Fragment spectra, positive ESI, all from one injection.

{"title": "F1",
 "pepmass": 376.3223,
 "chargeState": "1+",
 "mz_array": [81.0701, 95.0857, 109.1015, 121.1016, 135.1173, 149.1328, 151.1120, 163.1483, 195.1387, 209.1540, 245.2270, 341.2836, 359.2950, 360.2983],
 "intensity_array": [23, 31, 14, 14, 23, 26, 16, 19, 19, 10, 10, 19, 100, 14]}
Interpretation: The ion is C24H42NO2+. Likely class: Steroids and steroid derivatives. tR 5.8 min.
Peaks:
- 81.0701 = C6H9+
- 95.0857 = C7H11+
- 109.1015 = C8H13+
- 121.1016 = C9H13+
- 135.1173 = C10H15+
- 149.1328 = C11H17+
- 151.1120 = C10H15O+
- 163.1483 = C12H19+
- 195.1387 = C12H19O2+
- 209.1540 = C13H21O2+
- 245.2270 = C18H29+
- 341.2836 = C24H37O+ loss of H2O + NH3
- 359.2950 = C24H39O2+ loss of NH3

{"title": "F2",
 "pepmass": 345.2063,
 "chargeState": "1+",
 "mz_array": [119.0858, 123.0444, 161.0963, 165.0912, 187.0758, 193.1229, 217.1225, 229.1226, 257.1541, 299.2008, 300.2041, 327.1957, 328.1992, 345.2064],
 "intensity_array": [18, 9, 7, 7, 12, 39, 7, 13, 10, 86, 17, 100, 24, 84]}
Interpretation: C21H28O4, [M+H]+: 11-Nor-9-carboxy-.DELTA.9-THC or an isomer (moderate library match). CCCCCc1cc(O)c2c(c1)OC(C)(C)C1CCC(C(=O)O)=CC21. (Organoheterocyclic compounds > Benzopyrans). tR 5.5 min.
Peaks:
- 119.0858 = C9H11+
- 123.0444 = C7H7O2+
- 161.0963 = C11H13O+
- 165.0912 = C10H13O2+
- 187.0758 = C12H11O2+
- 193.1229 = C12H17O2+
- 217.1225 = C14H17O2+
- 229.1226 = C15H17O2+
- 257.1541 = C17H21O2+ loss of C4H8O2
- 299.2008 = C20H27O2+ loss of CH2O2
- 327.1957 = C21H27O3+ loss of H2O
- 345.2064 = C21H29O4+ precursor

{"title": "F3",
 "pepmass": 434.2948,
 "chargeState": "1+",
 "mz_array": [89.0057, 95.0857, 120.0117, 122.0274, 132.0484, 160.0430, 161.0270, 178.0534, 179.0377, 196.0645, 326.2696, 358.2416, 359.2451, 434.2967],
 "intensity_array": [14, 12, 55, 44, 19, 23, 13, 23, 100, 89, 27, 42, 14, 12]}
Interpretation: C22H44NO5S+; most likely C22H43NO5S as [M+H]+. No structure assigned. Likely class: Carboxylic acids and derivatives. tR 5.8 min.
Peaks:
- 89.0057 = C3H5OS+
- 95.0857 = C7H11+
- 120.0117 = C3H6NO2S+
- 122.0274 = C3H8NO2S+
- 132.0484 = C5H10NOS+
- 160.0430 = C6H10NO2S+
- 161.0270 = C6H9O3S+
- 178.0534 = C6H12NO3S+
- 179.0377 = C6H11O4S+
- 196.0645 = C6H14NO4S+
- 326.2696 = C19H36NO3+
- 358.2416 = C19H36NO3S+ loss of C3H8O2
- 434.2967 = C22H44NO5S+ precursor
Possible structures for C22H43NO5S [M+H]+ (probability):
- CCCCCCCCCCCCCCCC(=O)NC(CSCC(O)CO)C(=O)O, p=50%
- CCCCCCCCCCCCCCCC(=O)NC(CSC(CO)CO)C(=O)O, p=9%
- something else, p=41%

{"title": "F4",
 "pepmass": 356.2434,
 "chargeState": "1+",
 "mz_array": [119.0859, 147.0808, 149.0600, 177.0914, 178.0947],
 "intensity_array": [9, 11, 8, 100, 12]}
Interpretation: Piperonyl butoxide, CCCCOCCOCCOCc1cc2c(cc1CCC)OCO2; C19H30O5, [M+NH4]+. No standard was run. Likely class: Benzodioxoles. tR 5.8 min.
Peaks:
- 119.0859 = C9H11+
- 147.0808 = C10H11O+
- 149.0600 = C9H9O2+
- 177.0914 = C11H13O2+
Possible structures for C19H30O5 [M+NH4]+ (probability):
- Piperonyl butoxide, CCCCOCCOCCOCc1cc2c(cc1CCC)OCO2, p=92%
- something else, p=8%

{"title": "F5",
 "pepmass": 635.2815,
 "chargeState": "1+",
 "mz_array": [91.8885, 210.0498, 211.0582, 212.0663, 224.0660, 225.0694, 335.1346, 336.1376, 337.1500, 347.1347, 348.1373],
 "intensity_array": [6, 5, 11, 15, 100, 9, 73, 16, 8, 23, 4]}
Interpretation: Not annotated. tR 5.7 min.

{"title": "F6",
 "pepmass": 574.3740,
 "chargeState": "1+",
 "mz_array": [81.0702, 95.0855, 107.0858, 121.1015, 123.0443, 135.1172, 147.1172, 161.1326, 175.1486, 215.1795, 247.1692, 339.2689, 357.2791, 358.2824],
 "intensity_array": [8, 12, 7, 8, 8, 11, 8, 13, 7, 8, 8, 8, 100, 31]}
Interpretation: C33H52NO7+; most likely C33H48O7 as [M+NH4]+. No structure assigned. Likely class: Steroids and steroid derivatives. tR 5.6 min.
Peaks:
- 81.0702 = C6H9+
- 95.0855 = C7H11+
- 107.0858 = C8H11+
- 121.1015 = C9H13+
- 123.0443 = C7H7O2+
- 135.1172 = C10H15+
- 147.1172 = C11H15+
- 161.1326 = C12H17+
- 175.1486 = C13H19+
- 215.1795 = C16H23+
- 247.1692 = C16H23O2+
- 339.2689 = C24H35O+
- 357.2791 = C24H37O2+

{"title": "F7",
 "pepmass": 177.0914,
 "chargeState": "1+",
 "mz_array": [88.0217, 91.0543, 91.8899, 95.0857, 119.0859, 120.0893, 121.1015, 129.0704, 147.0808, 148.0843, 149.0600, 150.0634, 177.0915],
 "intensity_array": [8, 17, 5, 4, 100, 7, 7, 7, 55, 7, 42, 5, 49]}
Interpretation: The ion is C11H13O2+. Likely class: Benzodioxoles. May be an in-source fragment. tR 5.8 min.
Peaks:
- 91.0543 = C7H7+ loss of C4H6O2
- 95.0857 = C7H11+ loss of C4H2O2
- 119.0859 = C9H11+ loss of C2H2O2
- 121.1015 = C9H13+ loss of C2O2
- 129.0704 = C10H9+ loss of CH4O2
- 147.0808 = C10H11O+ loss of CH2O
- 149.0600 = C9H9O2+ loss of C2H4
- 177.0915 = C11H13O2+ precursor

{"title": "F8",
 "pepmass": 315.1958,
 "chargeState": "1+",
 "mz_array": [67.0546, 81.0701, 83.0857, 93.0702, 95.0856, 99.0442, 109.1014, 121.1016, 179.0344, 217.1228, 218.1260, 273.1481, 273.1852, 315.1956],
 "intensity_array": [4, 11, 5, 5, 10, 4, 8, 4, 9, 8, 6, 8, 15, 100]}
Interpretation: The ion is C20H27O3+. tR 5.5 min.
Peaks:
- 67.0546 = C5H7+
- 81.0701 = C6H9+
- 83.0857 = C6H11+
- 93.0702 = C7H9+
- 95.0856 = C7H11+
- 99.0442 = C5H7O2+
- 109.1014 = C8H13+
- 121.1016 = C9H13+
- 217.1228 = C14H17O2+ loss of C6H10O
- 273.1481 = C17H21O3+ loss of C3H6
- 273.1852 = C18H25O2+ loss of C2H2O
- 315.1956 = C20H27O3+ precursor

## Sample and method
Organism: Homo sapiens
MS platform: Q Exactive
Preparation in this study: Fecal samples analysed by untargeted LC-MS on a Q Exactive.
Clinical group: inflammatory bowel disease
Material: feces
Project: IBD Stool Samples Metabolomics
